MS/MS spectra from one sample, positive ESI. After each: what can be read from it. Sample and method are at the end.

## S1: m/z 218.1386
	70.0652;67 C4H8N+ (loss of C6H12O4)
	73.0285;27 C3H5O2+ (loss of C7H15NO2)
	87.0441;57 C4H7O2+ (loss of C6H13NO2)
	109.0648;21 C7H9O+ (loss of C3H11NO3)
	115.0754;28 C6H11O2+ (loss of C4H9NO2)
	132.1019;39 C6H14NO2+ (loss of C4H6O2)
	156.1019;23 C8H14NO2+ (loss of C2H6O2)
	158.1175;16 C8H16NO2+ (loss of C2H4O2)
	174.1125;57 C8H16NO3+ (loss of C2H4O)
	218.1385;100 C10H20NO4+ precursor
ID: Ion formula C10H20NO4+; adduct and structure open. Estimated probability 1.00. It comes off at 0.7 min.

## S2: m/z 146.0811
	58.0654;12 C3H8N+ (loss of C3H4O3)
	70.0652;15 C4H8N+ (loss of C2H4O3)
	73.0285;54 C3H5O2+ (loss of C3H7NO)
	84.0808;43 C5H10N+ (loss of CH2O3)
	86.0601;100 C4H8NO+ (loss of C2H4O2)
	86.0964;37
	121.9662;52
	123.9644;45
	128.0707;15 C6H10NO2+ (loss of H2O)
	146.0814;27 C6H12NO3+ precursor
ID: Ion formula C6H12NO3+; adduct and structure open. Estimated probability 0.98. It comes off at 0.7 min.

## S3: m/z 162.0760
	70.0653;12 C4H8N+ (loss of C2H4O4)
	73.0285;100 C3H5O2+ (loss of C3H7NO2)
	84.9597;9
	86.0601;51 C4H8NO+ (loss of C2H4O3)
	86.0964;98
	87.0997;9
	100.0243;17
	101.0598;9 C5H9O2+ (loss of CH3NO2)
	113.9637;11
	160.1331;30
ID: Ion formula C6H12NO4+; adduct and structure open. Estimated probability 0.99. It comes off at 0.8 min.

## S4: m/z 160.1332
	55.9348;12
	73.0285;42 C3H5O2+ (loss of C5H13N)
	86.0601;65 C4H8NO+ (loss of C4H10O)
	86.0964;100 C5H12N+ (loss of C3H6O2)
	113.9638;19
	117.9595;10
	128.9508;26
	135.9454;13
	146.9613;12
	160.1332;35 C8H18NO2+ precursor
ID: Ion formula C8H18NO2+; adduct and structure open. Estimated probability 0.99. It comes off at 0.8 min.

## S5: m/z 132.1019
	70.0652;100 C4H8N+ (loss of C2H6O2)
	71.0686;8
	73.0285;16 C3H5O2+ (loss of C3H9N)
	86.0601;6 C4H8NO+ (loss of C2H6O)
	86.0964;6 C5H12N+ (loss of CH2O2)
	89.0597;45 C4H9O2+ (loss of C2H5N)
	115.0754;9 C6H11O2+ (loss of NH3)
	125.9609;6
	130.0863;9
	132.1019;50 C6H14NO2+ precursor
ID: Likely formula C6H13NO2 ([M+H]+, ion C6H14NO2+). Estimated probability 0.94. It comes off at 0.8 min.

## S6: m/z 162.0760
	73.0285;100 C3H5O2+ (loss of C3H7NO2)
	84.9597;32
	86.0600;18 C4H8NO+ (loss of C2H4O3)
	86.0964;33
	100.0243;19
	113.9637;23
	114.0916;8
	118.0349;12
	119.9572;11
	131.9742;17
ID: Ion formula C6H12NO4+; adduct and structure open. Estimated probability 0.98. It comes off at 1.4 min.

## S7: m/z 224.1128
	73.0285;100 C3H5O2+ (loss of C5H13NO4)
	113.9637;8
	131.9743;4
	141.9586;10
	155.9747;16
	156.9833;11
	159.9691;13
	174.9929;4
	177.9563;13
	200.9724;18
ID: Likely formula C8H14O6 ([M+NH4]+, ion C8H18NO6+). Estimated probability 0.95. It comes off at 1.5 min.
Chance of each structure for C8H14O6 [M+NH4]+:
  2-[2-(2-formyloxyethoxy)ethoxy]ethyl formate, O=COCCOCCOCCOC=O (0.18)
  2-[2-(1,3-dioxolan-2-yloxy)ethoxy]-1,3-dioxolane, C1COC(OCCOC2OCCO2)O1 (0.07)
  other (0.75)

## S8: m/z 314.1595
	102.0914;10 C5H12NO+
	153.0909;9 C9H13O2+ (loss of C6H11NO4)
	198.1125;65 C10H16NO3+ (loss of C5H8O3)
	199.1156;8
	224.1279;30 C12H18NO3+ (loss of C3H6O3)
	248.9003;17
	252.1230;25 C13H18NO4+ (loss of C2H6O2)
	266.9109;16
	278.1386;15 C15H20NO4+ (loss of 2 H2O)
	314.1595;100 C15H24NO6+ precursor
ID: Ion formula C15H24NO6+; adduct and structure open. Estimated probability 0.91. It comes off at 1.5 min.

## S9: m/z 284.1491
	153.0911;8 C9H13O2+ (loss of C5H9NO3)
	168.0656;7 C8H10NO3+ (loss of C6H12O2)
	198.1125;26 C10H16NO3+ (loss of C4H6O2)
	222.1122;4 C12H16NO3+ (loss of C2H6O2)
	224.1281;58 C12H18NO3+ (loss of C2H4O2)
	225.1318;7
	226.1072;21 C11H16NO4+ (loss of C3H6O)
	231.8994;7
	236.8781;3
	284.1491;100 C14H22NO5+ precursor
ID: Ion formula C14H22NO5+; adduct and structure open. Estimated probability 0.93. It comes off at 1.8 min.

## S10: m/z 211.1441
	70.0653;23 C4H8N+ (loss of C7H11NO2)
	86.0601;12
	86.0964;31 C5H12N+ (loss of C6H7NO2)
	98.0601;7 C5H8NO+ (loss of C6H11NO)
	100.0757;5
	114.0914;2 C6H12NO+ (loss of C5H7NO)
	170.0813;2
	170.9848;4
	183.1491;7 C10H19N2O+ (loss of CO)
	211.1441;100 C11H19N2O2+ precursor
ID: Tentative: Cyclo(proline-leucine) (C11H18N2O2, [M+H]+), CC(C)CC1NC(=O)C2CCCN2C1=O, or a close isomer. Belongs to Organic acids and derivatives / Carboxylic acids and derivatives. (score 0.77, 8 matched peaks). It comes off at 1.9 min.

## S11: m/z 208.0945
	73.0285;44 C3H5O2+ (loss of C6H10NNaO)
	84.9597;67
	102.9702;9
	107.0104;58 C4H4NaO2+ (loss of C5H11NO)
	124.0734;100 C5H11NNaO+ (loss of C4H4O2)
	125.0210;10 C4H6NaO3+ (loss of C5H9N)
	125.9862;21
	143.9969;24
	181.1335;11
	208.0943;35 C9H15NNaO3+ precursor
ID: Likely formula C9H15NO3 ([M+Na]+, ion C9H15NNaO3+). Estimated probability 0.94. It comes off at 2.2 min.

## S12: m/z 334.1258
	60.0637;3
	120.0574;3 C8H8O+•
	123.1167;2 C9H15+
	220.0943;8 C10H15NNaO3+ (loss of C5H6O3)
	226.0366;6
	244.0944;4 C12H15NNaO3+ (loss of C3H6O3)
	253.8798;3
	262.1042;6 C12H17NNaO4+ (loss of C3H4O2)
	309.9008;4
	334.1259;100 C15H21NNaO6+ precursor
ID: Ion formula C15H21NNaO6+; adduct and structure open. Estimated probability 0.91. It comes off at 2.4 min.

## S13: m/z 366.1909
	152.0342;41 C7H6NO3+
	161.1325;61
	170.0448;24 C7H8NO4+ (loss of C12H20O2)
	177.1275;23 C12H17O+ (loss of C7H11NO5)
	188.0553;100 C7H10NO5+ (loss of C12H18O)
	258.1487;29 C16H20NO2+ (loss of C3H8O4)
	286.1436;26 C17H20NO3+ (loss of C2H8O3)
	302.1750;34 C18H24NO3+ (loss of CH2O2 + H2O)
	304.1540;30 C17H22NO4+ (loss of C2H6O2)
	366.1929;29 C19H28NO6+ precursor
ID: Likely formula C19H27NO6 ([M+H]+, ion C19H28NO6+). Estimated probability 0.94. It comes off at 2.5 min.

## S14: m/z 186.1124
	57.0702;88 C4H9+ (loss of C5H7NO3)
	84.9597;15
	85.0284;40 C4H5O2+ (loss of C5H11NO)
	85.0648;16 C5H9O+ (loss of C4H7NO2)
	102.0550;100 C4H8NO2+ (loss of C5H8O)
	102.0913;87 C5H12NO+ (loss of C4H4O2)
	114.9563;10
	117.9797;25
	119.9752;10
	163.9402;10
ID: Likely formula C9H15NO3 ([M+H]+, ion C9H16NO3+). Estimated probability 0.91. It comes off at 2.5 min.
Chance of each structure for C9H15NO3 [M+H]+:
  2-methyl-N-(3-oxobutanoyl)butanamide, CCC(C)C(=O)NC(=O)CC(C)=O (0.04)
  N-(3-oxobutanoyl)pentanamide, CCCCC(=O)NC(=O)CC(C)=O (0.03)
  CC(=O)CC(=O)NC(=O)CC(C)C (in silico) (0.03)
  other (0.90)

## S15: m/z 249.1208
	86.0965;15 C5H12N+ (loss of C6H6NNaO3)
	107.0104;47 C4H4NaO2+ (loss of C7H14N2O)
	124.0734;99 C5H11NNaO+ (loss of C6H7NO2)
	125.0210;12 C4H6NaO3+ (loss of C7H12N2)
	161.0959;11 C11H13O+ (loss of H5N2NaO2)
	166.0477;11 C6H9NNaO3+ (loss of C5H9N)
	188.1280;29
	208.0943;100 C9H15NNaO3+ (loss of C2H3N)
	224.9276;12
	249.1198;14 C11H18N2NaO3+ precursor
ID: Ion formula C11H18N2NaO3+; adduct and structure open. Another ion of the same compound would help confirm this. Estimated probability 0.97. It comes off at 2.5 min.

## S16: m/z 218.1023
	69.0700;34 C5H9+ (loss of C4H7NO5)
	104.0342;100 C3H6NO3+ (loss of C6H10O2)
	112.0757;8 C6H10NO+ (loss of C3H6O4)
	116.0342;11 C4H6NO3+ (loss of C5H10O2)
	128.1071;4
	170.1175;5
	172.0967;88 C8H14NO3+ (loss of CH2O2)
	173.1004;8
	176.9717;8
	194.9823;6
ID: Likely formula C9H15NO5 ([M+H]+, ion C9H16NO5+). Class: Carboxylic acids and derivatives. Estimated probability 0.95. It comes off at 2.5 min.
Chance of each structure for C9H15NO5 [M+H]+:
  2-[(2-carboxyacetyl)amino]-3-methylpentanoic acid, CCC(C)C(NC(=O)CC(=O)O)C(=O)O (in silico) (0.19)
  other (0.81)

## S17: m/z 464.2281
	81.0336;51 C5H5O+
	100.0392;63 C4H6NO2+
	144.0655;71 C6H10NO3+
	152.0339;57 C7H6NO3+
	159.1170;42
	170.0450;39 C7H8NO4+
	188.0551;100 C7H10NO5+
	241.1590;83 C17H21O+
	257.1546;45 C17H21O2+
	402.1928;42
ID: Best ion formula, uncertain: C24H34NO8+. Estimated probability 0.78. It comes off at 2.5 min.

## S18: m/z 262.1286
	73.0285;32 C3H5O2+ (loss of C8H15NO4)
	98.0965;7 C6H12N+ (loss of C5H8O6)
	102.0550;23 C4H8NO2+ (loss of C7H12O4)
	148.0604;13 C5H10NO4+ (loss of C6H10O2)
	160.0605;8 C6H10NO4+ (loss of C5H10O2)
	170.1176;45 C9H16NO2+ (loss of C2H4O4)
	188.1282;7 C9H18NO3+ (loss of C2H2O3)
	216.1231;100 C10H18NO4+ (loss of CH2O2)
	217.1263;12
	237.9088;5
ID: Likely formula C11H19NO6 ([M+H]+, ion C11H20NO6+). Class: Carboxylic acids and derivatives. Estimated probability 0.98. It comes off at 2.7 min.

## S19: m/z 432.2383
	84.0445;26 C4H6NO+
	152.0343;55 C7H6NO3+
	159.1168;44
	170.0448;39 C7H8NO4+
	171.1169;31 C13H15+
	188.0555;100 C7H10NO5+
	210.1123;30 C11H16NO3+
	216.1228;32 C10H18NO4+
	225.1638;21 C17H21+
	227.1792;49 C17H23+
ID: Likely formula C24H33NO6 ([M+H]+, ion C24H34NO6+). Estimated probability 0.93. It comes off at 2.7 min.

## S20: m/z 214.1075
	57.0703;10 C4H9+ (loss of C6H7NO4)
	85.0648;8 C5H9O+ (loss of C5H7NO3)
	86.0965;5 C5H12N+ (loss of C5H4O4)
	102.0914;6 C5H12NO+ (loss of C5H4O3)
	141.0007;4
	149.9406;4
	170.1177;4 C9H16NO2+ (loss of CO2)
	172.0968;100 C8H14NO3+ (loss of C2H2O)
	173.1005;9
	214.1073;14 C10H16NO4+ precursor
ID: Ion formula C10H16NO4+; adduct and structure open. Estimated probability 1.00. It comes off at 2.7 min.

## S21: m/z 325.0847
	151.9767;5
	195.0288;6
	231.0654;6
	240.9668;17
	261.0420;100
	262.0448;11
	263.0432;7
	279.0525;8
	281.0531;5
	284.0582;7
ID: Unassigned. It comes off at 2.7 min.

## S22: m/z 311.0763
	59.0495;29 C3H7O+
	192.0627;19
	193.0497;39 C10H9O4+ (loss of C4H6O4)
	203.0702;25 C12H11O3+ (loss of C2H4O5)
	219.0651;76 C12H11O4+ (loss of C2H4O4)
	221.0443;65 C11H9O5+ (loss of C3H6O3)
	247.0601;100 C13H11O5+ (loss of CH2O2 + H2O)
	257.0810;19
	265.0704;84 C13H13O6+ (loss of CH2O2)
	266.9106;19
ID: Ion formula C14H15O8+; adduct and structure open. Estimated probability 0.97. It comes off at 2.9 min.

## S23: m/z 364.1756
	74.0601;18 C3H8NO+
	126.0186;51 C5H4NO3+
	131.0854;19 C10H11+
	159.1169;18
	161.1326;25
	186.0396;100 C7H8NO5+ (loss of C12H18O)
	286.1435;21 C17H20NO3+ (loss of C2H6O3)
	290.1748;17 C17H24NO3+ (loss of C2H2O3)
	300.1591;35 C18H22NO3+ (loss of CH2O2 + H2O)
	364.1757;18 C19H26NO6+ precursor
ID: Likely formula C19H25NO6 ([M+H]+, ion C19H26NO6+). Estimated probability 0.80. It comes off at 2.9 min.

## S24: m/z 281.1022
	125.0962;11 C8H13O+ (loss of C6H4O5)
	177.0547;10 C10H9O3+ (loss of C4H8O3)
	201.0910;18 C13H13O2+ (loss of CH4O4)
	217.0859;22 C13H13O3+ (loss of CH2O2 + H2O)
	219.0656;21 C12H11O4+ (loss of C2H6O2)
	219.1011;16 C13H15O3+ (loss of CH2O3)
	245.0808;100 C14H13O4+ (loss of 2 H2O)
	246.0843;15
	263.0914;28 C14H15O5+ (loss of H2O)
	281.1019;8 C14H17O6+ precursor
ID: Likely formula C14H16O6 ([M+H]+, ion C14H17O6+). Estimated probability 0.93. It comes off at 3.0 min.

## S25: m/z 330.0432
	83.0128;4 C4H3O2+
	254.0269;5 C14H8NO2S+ (loss of C2H4O3)
	271.0296;8 C14H9NO3S+•
	274.0531;6 C14H12NO3S+ (loss of C2O2)
	286.0520;7
	302.0480;9 C15H12NO4S+ (loss of CO)
	312.0323;9 C16H10NO4S+ (loss of H2O)
	315.0193;28 C15H9NO5S+•
	316.0228;4
	330.0429;100 C16H12NO5S+ precursor
ID: Likely formula C16H11NO5S ([M+H]+, ion C16H12NO5S+). Estimated probability 0.95. It comes off at 3.0 min.

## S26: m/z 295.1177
	193.0495;16 C10H9O4+ (loss of C5H10O2)
	203.1067;28 C13H15O2+ (loss of C2H4O4)
	205.0861;11 C12H13O3+ (loss of C3H6O3)
	217.0860;27 C13H13O3+ (loss of C2H6O3)
	231.1017;26 C14H15O3+ (loss of CH2O2 + H2O)
	241.0859;87 C15H13O3+ (loss of 3 H2O)
	242.0891;13
	259.0964;100 C15H15O4+ (loss of 2 H2O)
	260.0999;17
	277.1071;29 C15H17O5+ (loss of H2O)
ID: Likely formula C15H18O6 ([M+H]+, ion C15H19O6+). Estimated probability 1.00. It comes off at 3.0 min.
Chance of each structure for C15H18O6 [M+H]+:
  COc1cc(O)c2c(c1)C1CC(O)C(O)CC1(C)OC2=O (0.29)
  Scytalol A, COc1cc(O)c2c(c1)C(O)C1CC(C)(O)OCC1C2=O (0.03)
  other (0.68)

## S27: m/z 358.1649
	70.0652;53 C4H8N+
	72.0809;52 C4H10N+
	86.0965;52 C5H12N+
	138.0551;79 C7H8NO2+
	156.0653;54 C7H10NO3+
	159.1168;87
	189.1271;45 C13H17O+ (loss of C7H7NO4)
	286.0714;100 C15H12NO5+ (loss of C5H12)
	312.1592;73 C19H22NO3+ (loss of CH2O2)
	314.0637;44
ID: Best ion formula, uncertain: C20H24NO5+. Estimated probability 0.89. It comes off at 3.1 min.

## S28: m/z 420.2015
	144.0655;67 C6H10NO3+
	152.0340;87 C7H6NO3+
	188.0553;100 C7H10NO5+
	213.1273;62 C15H17O+
	215.1434;61 C15H19O+
	312.1589;70 C19H22NO3+ (loss of C3H8O4)
	358.1640;72 C20H24NO5+ (loss of C2H6O2)
	376.1752;61 C20H26NO6+ (loss of C2H4O)
	402.1911;96 C22H28NO6+ (loss of H2O)
	418.2313;70
ID: Likely formula C22H29NO7 ([M+H]+, ion C22H30NO7+). Estimated probability 0.94. It comes off at 3.1 min.

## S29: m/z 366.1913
	126.0185;22 C5H4NO3+
	144.0655;52 C6H10NO3+
	177.1273;33 C12H17O+ (loss of C7H11NO5)
	186.0397;28 C7H8NO5+ (loss of C12H20O)
	258.1486;42 C16H20NO2+ (loss of C3H8O4)
	302.1746;38 C18H24NO3+ (loss of CH2O2 + H2O)
	304.1540;100 C17H22NO4+ (loss of C2H6O2)
	305.1572;18
	348.1804;46 C19H26NO5+ (loss of H2O)
	366.1914;34 C19H28NO6+ precursor
ID: Likely formula C19H27NO6 ([M+H]+, ion C19H28NO6+). Estimated probability 0.92. It comes off at 3.1 min.

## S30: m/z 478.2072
	170.0450;10 C7H8NO4+
	188.0554;14 C7H10NO5+
	346.1646;14 C19H24NO5+ (loss of C5H8O4)
	390.1909;40 C21H28NO6+ (loss of C3H4O3)
	392.1698;40 C20H26NO7+ (loss of C4H6O2)
	393.1737;9
	434.1807;31 C22H28NO8+ (loss of C2H4O)
	436.1966;100 C22H30NO8+ (loss of C2H2O)
	437.1993;23
	478.2063;33 C24H32NO9+ precursor
ID: Likely formula C24H31NO9 ([M+H]+, ion C24H32NO9+). Estimated probability 0.93. It comes off at 3.2 min.

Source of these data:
Organisms in the study include: Alternaria sp. CIGOM4, Penicillium echinulatum CONTIG4, Biatriospora sp. CIGOM2, Penicillium sp. CIGOM10
Acquired on: Q Exactive Plus
Sample: extract: methanol-chloroform 1:1, defatted with hexane; material: fungal solid rice culture extract
Title: SELECTED DEEP SEA SEDIMENT FUNGI CIGOM 20211012
Keywords: marine fungi, deep-sea sediments, metabolomics
Repository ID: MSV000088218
